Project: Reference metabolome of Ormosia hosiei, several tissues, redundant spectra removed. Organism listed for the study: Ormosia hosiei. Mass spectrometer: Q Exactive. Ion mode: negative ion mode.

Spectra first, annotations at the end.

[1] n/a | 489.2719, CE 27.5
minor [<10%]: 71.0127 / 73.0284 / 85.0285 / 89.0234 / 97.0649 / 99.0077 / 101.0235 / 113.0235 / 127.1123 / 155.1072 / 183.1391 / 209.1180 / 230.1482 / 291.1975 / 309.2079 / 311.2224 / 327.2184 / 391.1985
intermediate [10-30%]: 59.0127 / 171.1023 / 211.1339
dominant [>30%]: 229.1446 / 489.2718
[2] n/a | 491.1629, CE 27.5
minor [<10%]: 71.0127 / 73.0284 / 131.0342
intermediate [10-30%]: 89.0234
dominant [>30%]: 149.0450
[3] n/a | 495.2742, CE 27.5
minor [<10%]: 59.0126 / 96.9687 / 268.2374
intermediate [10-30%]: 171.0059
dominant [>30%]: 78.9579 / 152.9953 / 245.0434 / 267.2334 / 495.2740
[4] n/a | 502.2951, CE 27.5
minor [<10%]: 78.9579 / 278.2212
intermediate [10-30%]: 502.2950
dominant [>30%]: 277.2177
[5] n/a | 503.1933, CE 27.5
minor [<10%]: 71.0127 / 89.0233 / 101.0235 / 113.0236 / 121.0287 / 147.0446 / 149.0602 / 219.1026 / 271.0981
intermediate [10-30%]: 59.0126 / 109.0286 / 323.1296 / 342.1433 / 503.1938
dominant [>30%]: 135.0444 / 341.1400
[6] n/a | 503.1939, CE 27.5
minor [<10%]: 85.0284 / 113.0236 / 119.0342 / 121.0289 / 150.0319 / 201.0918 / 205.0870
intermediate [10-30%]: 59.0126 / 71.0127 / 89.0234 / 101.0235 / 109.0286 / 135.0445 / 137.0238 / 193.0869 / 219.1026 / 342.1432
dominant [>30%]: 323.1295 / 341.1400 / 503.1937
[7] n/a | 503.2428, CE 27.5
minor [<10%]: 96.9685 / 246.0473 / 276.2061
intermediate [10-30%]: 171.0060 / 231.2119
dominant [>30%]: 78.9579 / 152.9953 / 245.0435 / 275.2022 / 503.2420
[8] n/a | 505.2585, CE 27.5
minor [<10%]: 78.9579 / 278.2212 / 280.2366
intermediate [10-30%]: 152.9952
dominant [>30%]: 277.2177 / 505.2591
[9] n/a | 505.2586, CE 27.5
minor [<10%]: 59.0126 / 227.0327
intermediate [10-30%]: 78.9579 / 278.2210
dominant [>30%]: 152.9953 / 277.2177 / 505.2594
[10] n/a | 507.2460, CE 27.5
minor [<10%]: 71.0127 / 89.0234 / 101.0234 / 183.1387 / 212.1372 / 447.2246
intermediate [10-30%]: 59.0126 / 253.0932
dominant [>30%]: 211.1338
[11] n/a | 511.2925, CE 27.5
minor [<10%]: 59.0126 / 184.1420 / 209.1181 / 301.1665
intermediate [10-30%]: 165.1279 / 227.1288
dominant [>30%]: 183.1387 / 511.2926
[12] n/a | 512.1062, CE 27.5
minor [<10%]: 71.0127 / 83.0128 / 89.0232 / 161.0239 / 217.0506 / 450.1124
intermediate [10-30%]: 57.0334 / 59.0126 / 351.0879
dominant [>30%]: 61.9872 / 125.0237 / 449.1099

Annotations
1 (489.2719): Likely formula C24H42O10 ([M-H]-, ion C24H41O10-).
Chance of each structure for C24H42O10 [M-H]-: CCC=CCC(O)C(C=CC(O)CCCCCCCC(=O)O)OC1OC(CO)C(O)C(O)C1O (in silico) (13%) | other (87%)
Annotated peaks: 489.2718: precursor | 391.1985: C18H31O9- | 327.2184: C18H31O5- | 311.2224: C18H31O4- | 309.2079: C18H29O4- | 291.1975: C18H27O3- | 229.1446: C12H21O4- | 211.1339: C12H19O3- | 209.1180: C12H17O3- | 183.1391: C11H19O2- | 171.1023: C9H15O3- | 155.1072: C9H15O2- | 127.1123: C8H15O- | 113.0235: C5H5O3-
2 (491.1629): Not annotated.
3 (495.2742): Fragments are those of a lysophosphatidylglycerol. Mass fits LPG 17:1, C23H45O9P, as [M-H]-. Double-bond position and branching are not determined.
Annotated peaks: 495.2740: precursor | 267.2334: C17H31O2- | 245.0434: C6H14O8P- | 171.0059: C3H8O6P- | 152.9953: C3H6O5P-
4 (502.2951): Likely formula C25H46NO7P ([M-H]-, ion C25H45NO7P-).
Chance of each structure for C25H46NO7P [M-H]-: CCC=CCC=CCC=CCCCCCCCC(=O)OCC(O)COP(=O)(O)OCCN(C)C (43%) | other (57%)
Annotated peaks: 502.2950: precursor | 277.2177: C18H29O2-
5 (503.1933): Likely formula C26H32O10 ([M-H]-, ion C26H31O10-).
Annotated peaks: 503.1938: precursor | 341.1400: C20H21O5- | 323.1296: C20H19O4- | 271.0981: C16H15O4- | 219.1026: C13H15O3- | 149.0602: C9H9O2- | 147.0446: C9H7O2- | 135.0444: C8H7O2- | 121.0287: C7H5O2- | 113.0236: C5H5O3-
6 (503.1939): Likely formula C26H32O10 ([M-H]-, ion C26H31O10-).
Annotated peaks: 503.1937: precursor | 341.1400: C20H21O5- | 323.1295: C20H19O4- | 219.1026: C13H15O3- | 205.0870: C12H13O3- | 201.0918: C13H13O2- | 193.0869: C11H13O3- | 137.0238: C7H5O3- | 135.0445: C8H7O2- | 121.0289: C7H5O2- | 119.0342: C4H7O4- | 113.0236: C5H5O3- | 109.0286: C6H5O2- | 101.0235: C4H5O3-
7 (503.2428): LPG 18:4, C24H41O9P, [M-H]-; lysophosphatidylglycerol by its class-specific fragments.
Annotated peaks: 503.2420: precursor | 275.2022: C18H27O2- | 245.0435: C6H14O8P- | 231.2119: C17H27- | 171.0060: C3H8O6P- | 152.9953: C3H6O5P-
8 (505.2585): lysophosphatidylglycerol; LPG 18:3; C24H43O9P; [M-H]-.
Annotated peaks: 505.2591: precursor | 277.2177: C18H29O2- | 152.9952: C3H6O5P-
9 (505.2586): LPG 18:3, C24H43O9P, [M-H]-; lysophosphatidylglycerol by its class-specific fragments.
Annotated peaks: 505.2594: precursor | 277.2177: C18H29O2- | 227.0327: C6H12O7P- | 152.9953: C3H6O5P-
10 (507.2460): The ion is C23H39O12-.
Annotated peaks: 447.2246: C21H35O10- | 253.0932: C9H17O8- | 211.1338: C12H19O3- | 183.1387: C11H19O2-
11 (511.2925): Likely formula C27H44O9 ([M-H]-, ion C27H43O9-). Likely class: Glycerolipids.
Annotated peaks: 511.2926: precursor | 301.1665: C15H25O6- | 227.1288: C12H19O4- | 209.1181: C12H17O3- | 183.1387: C11H19O2- | 165.1279: C11H17O-
12 (512.1062): Not annotated.
